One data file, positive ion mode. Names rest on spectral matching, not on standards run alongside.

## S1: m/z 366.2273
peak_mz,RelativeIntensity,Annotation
59.050,3.7,
81.070,2.0,
173.096,5.3,C12H13O+
187.112,4.5,C13H15O+
209.132,8.8,
211.112,24.7,
211.144,2.5,
225.127,2.3,
249.164,6.3,C19H21+
267.174,100.0,C19H23O+
268.177,11.1,
285.184,25.8,C19H25O2+
286.188,2.8,
295.168,2.7,
313.179,21.0,C20H25O3+
314.182,2.1,
331.190,38.6,C20H27O4+
332.194,4.4,
What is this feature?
Likely formula C20H28O5 ([M+NH4]+, ion C20H32NO5+). Likely class: Prenol lipids. RT 3.8 min.

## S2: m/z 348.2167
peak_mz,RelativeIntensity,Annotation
95.085,7.4,C7H11+
107.085,21.1,C8H11+
109.101,17.6,C8H13+
124.075,7.5,
133.101,7.9,C10H13+
148.075,15.8,
151.112,15.1,C10H15O+
161.096,23.2,C11H13O+
179.107,55.2,C11H15O2+
211.112,20.2,
233.154,100.0,C15H21O2+
239.180,11.3,C18H23+
243.174,7.6,C17H23O+
249.163,11.5,C19H21+
251.164,14.6,C15H23O3+
257.190,18.2,C18H25O+
267.174,79.7,C19H23O+
285.185,50.6,C19H25O2+
303.195,29.2,C19H27O3+
313.179,17.5,C20H25O3+
329.210,7.6,
331.190,44.5,C20H27O4+
What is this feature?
Ion formula C20H30NO4+; adduct and structure open. RT 3.9 min.

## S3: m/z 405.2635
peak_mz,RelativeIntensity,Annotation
81.070,16.8,C6H9+
95.085,21.9,C7H11+
107.086,13.9,C8H11+
119.085,12.4,C9H11+
121.101,14.2,C9H13+
123.080,10.9,C8H11O+
133.101,10.9,C10H13+
145.101,12.1,C11H13+
147.117,11.1,C11H15+
157.101,12.1,C12H13+
159.117,13.0,C12H15+
199.148,13.9,C15H19+
209.133,32.8,C16H17+
223.148,11.8,
227.143,19.1,C16H19O+
315.211,16.2,C24H27+
333.221,50.8,C24H29O+
351.232,100.0,C24H31O2+
352.234,12.9,
369.242,94.3,C24H33O3+
387.253,64.8,C24H35O4+
405.262,16.7,C24H37O5+ precursor
What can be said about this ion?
Ion formula C24H37O5+; adduct and structure open. RT 4.1 min.

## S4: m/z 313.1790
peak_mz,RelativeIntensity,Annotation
69.070,2.7,
81.070,6.9,C6H9+
95.085,3.3,
124.076,5.8,
133.101,2.4,
147.080,2.4,
156.077,2.6,
173.096,10.6,C12H13O+
174.900,2.3,
187.112,8.4,C13H15O+
192.911,2.7,
197.095,5.0,
207.117,2.8,
209.132,13.1,C16H17+
211.112,40.5,C15H15O+
225.128,3.1,
248.900,9.8,
249.164,7.4,C19H21+
266.912,2.9,
267.174,100.0,C19H23O+
268.176,10.6,
313.180,8.9,C20H25O3+ precursor
Best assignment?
Ion formula C20H25O3+; adduct and structure open. RT 3.9 min.

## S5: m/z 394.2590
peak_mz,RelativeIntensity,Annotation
81.070,14.8,C6H9+
83.900,5.1,
95.085,10.9,C7H11+
107.086,10.2,C8H11+
109.101,6.6,C8H13+
135.080,7.7,C9H11O+
168.050,6.0,
173.116,7.1,C9H17O3+
180.102,12.4,C10H14NO2+
209.117,14.0,C12H17O3+
211.113,12.1,C15H15O+
267.174,100.0,C19H23O+
285.184,26.0,C19H25O2+
313.180,12.4,C20H25O3+
331.191,71.4,C20H27O4+
394.264,9.4,
Identity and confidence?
Ion formula C22H36NO5+; adduct and structure open. RT 4.0 min.

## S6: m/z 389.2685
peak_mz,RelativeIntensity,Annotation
81.070,13.0,C6H9+
93.070,10.3,C7H9+
95.086,25.1,C7H11+
105.070,9.4,C8H9+
107.086,8.9,C8H11+
121.101,8.9,C9H13+
133.101,10.4,C10H13+
145.101,14.3,C11H13+
147.117,9.6,C11H15+
157.101,18.5,C12H13+
159.117,17.9,C12H15+
197.132,13.3,C15H17+
211.148,16.0,C16H19+
225.164,12.2,C17H21+
311.200,8.9,C21H27O2+
317.226,14.1,C24H29+
335.236,29.5,C24H31O+
353.248,100.0,C24H33O2+
354.251,15.8,
371.258,63.9,C24H35O3+
372.261,9.8,
389.269,8.9,C24H37O4+ precursor
Best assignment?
Ion formula C24H37O4+; adduct and structure open. Likely class: Steroids and steroid derivatives. RT 4.0 min.

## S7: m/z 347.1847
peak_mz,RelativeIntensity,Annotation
107.086,7.2,C8H11+
133.101,5.0,C10H13+
159.081,8.3,C11H11O+
161.060,8.7,C10H9O2+
161.097,5.6,C11H13O+
187.111,8.7,C13H15O+
201.091,79.3,C13H13O2+
209.133,8.4,C16H17+
211.112,20.3,C15H15O+
213.091,7.5,C14H13O2+
219.102,5.2,C13H15O3+
227.107,9.6,C15H15O2+
249.163,9.5,C19H21+
265.159,5.4,C19H21O+
267.174,100.0,C19H23O+
283.169,16.0,C19H23O2+
285.185,21.2,C19H25O2+
313.178,10.7,
329.175,46.8,C20H25O4+
330.176,5.0,
331.190,25.5,
347.183,9.9,C20H27O5+ precursor
Identity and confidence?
Ion formula C20H27O5+; adduct and structure open. RT 4.0 min.

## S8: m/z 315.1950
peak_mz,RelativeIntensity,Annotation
81.070,11.0,C6H9+
95.085,22.5,C7H11+
119.086,14.6,C9H11+
131.085,16.2,C10H11+
133.101,11.8,C10H13+
145.101,78.3,C11H13+
147.080,16.5,C10H11O+
149.060,58.7,C9H9O2+
157.101,13.6,C12H13+
171.117,12.0,C13H15+
175.112,40.9,C12H15O+
195.117,11.3,C15H15+
209.132,15.8,C16H17+
211.148,14.3,C16H19+
232.927,11.1,
244.139,13.2,
251.179,56.3,C19H23+
255.113,12.3,
269.190,100.0,C19H25O+
297.123,16.0,
297.184,25.0,C20H25O2+
315.196,75.3,C20H27O3+ precursor
Which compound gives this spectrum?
Ion formula C20H27O3+; adduct and structure open. RT 4.0 min.

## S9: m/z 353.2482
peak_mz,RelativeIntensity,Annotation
81.070,10.2,C6H9+
93.070,6.6,C7H9+
95.085,12.9,C7H11+
105.070,8.0,C8H9+
119.085,7.6,C9H11+
143.086,7.4,C11H11+
145.101,12.0,C11H13+
157.101,18.0,C12H13+
159.116,15.5,C12H15+
169.101,7.4,C13H13+
183.117,8.0,C14H15+
197.132,7.9,C15H17+
209.133,7.2,C16H17+
211.148,12.9,C16H19+
225.165,8.8,
235.149,9.5,C18H19+
239.180,8.1,C18H23+
253.159,9.5,C18H21O+
271.169,16.4,C18H23O2+
317.226,12.3,C24H29+
335.236,18.2,C24H31O+
353.248,100.0,C24H33O2+ precursor
What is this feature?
Ion formula C24H33O2+; adduct and structure open. May be an in-source fragment. May be an in-source fragment of S6. RT 4.0 min.

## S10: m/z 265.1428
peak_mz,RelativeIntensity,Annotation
107.049,6.0,C7H7O+
161.096,11.5,C11H13O+
175.076,5.9,C11H11O2+
181.049,5.1,C9H9O4+
193.086,23.7,C11H13O3+
203.144,3.2,
205.086,100.0,C12H13O3+
206.089,6.7,
219.102,5.3,C13H15O3+
229.123,2.2,
232.122,3.3,
247.133,44.3,C15H19O3+
248.136,2.0,
Best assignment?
Ion formula C15H21O4+; adduct and structure open. RT 3.9 min.

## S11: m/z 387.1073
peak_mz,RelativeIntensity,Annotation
105.070,5.2,C8H9+
130.041,17.2,C9H6O+•
131.049,41.6,C9H7O+
133.065,7.5,C9H9O+
137.060,3.6,C8H9O2+
145.065,17.2,C10H9O+
147.044,12.9,C9H7O2+
149.060,4.5,C9H9O2+
150.068,9.3,
161.060,21.3,C10H9O2+
162.068,100.0,C10H10O2+•
163.039,3.7,C9H7O3+
163.075,9.6,C10H11O2+
179.034,6.2,C9H7O4+
207.029,21.6,C10H7O5+
209.044,12.1,C10H9O5+
249.055,4.8,C16H9O3+
337.070,65.6,C19H13O6+
338.074,7.0,
357.097,3.8,C19H17O7+
369.097,8.0,C20H17O7+
387.108,17.1,C20H19O8+ precursor
What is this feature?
Cleomiscosin A, C20H18O8, [M+H]+, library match (level 2). SMILES COc1cc(C2Oc3c(OC)cc4ccc(=O)oc4c3OC2CO)ccc1O Isomers are not excluded. (Lignans, neolignans and related compounds > Coumarinolignans). RT 4.0 min.

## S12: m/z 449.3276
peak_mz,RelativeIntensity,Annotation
81.070,28.0,C6H9+
95.086,31.9,C7H11+
105.070,21.6,C8H9+
107.085,34.4,C8H11+
121.101,24.3,C9H13+
131.085,29.6,C10H11+
145.101,32.5,C11H13+
157.101,22.2,C12H13+
159.117,35.1,C12H15+
185.132,26.9,C14H17+
199.149,20.8,C15H19+
211.147,27.0,C16H19+
213.164,41.5,C16H21+
231.175,25.1,C16H23O+
239.179,28.3,C18H23+
253.194,74.9,
255.210,45.3,C19H27+
271.205,98.0,C19H27O+
337.252,33.7,C24H33O+
395.294,100.0,C27H39O2+
412.282,30.0,
413.303,57.9,
Identity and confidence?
Ion formula C27H45O5+; adduct and structure open. Likely class: Steroids and steroid derivatives. RT 4.0 min.
Ranked candidates: CC(CCC(O)C(C)C1C(O)CC2C3C(O)CC4CC(O)CCC4(C)C3CCC21C)C(=O)O as [M+H-H2O]+ (0.17) | CC(CCC(O)C(C)C1CCC2C3C(O)CC4CC(O)CCC4(C)C3CC(O)C12C)C(=O)O as [M+H-H2O]+ (0.09) | CC1CCC(C(C)C2CCC3C4C(O)CC5CC(O)CCC5(C)C4CC(O)C23C)OC1=O as [M+H]+ (0.03) | CC(CCC(O)C(C)C(=O)O)C1C(O)CC2C3C(O)CC4CC(O)CCC4(C)C3CCC21C as [M+H-H2O]+ (0.03) | something else (0.68)

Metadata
Organism or sample type: Mus musculus
Mass spectrometer: Q Exactive
Preparation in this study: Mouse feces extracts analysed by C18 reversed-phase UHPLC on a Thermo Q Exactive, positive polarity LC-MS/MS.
Genotype: wild type
Medium: high-fat diet
Material: feces
Project: SEED - Fpr1
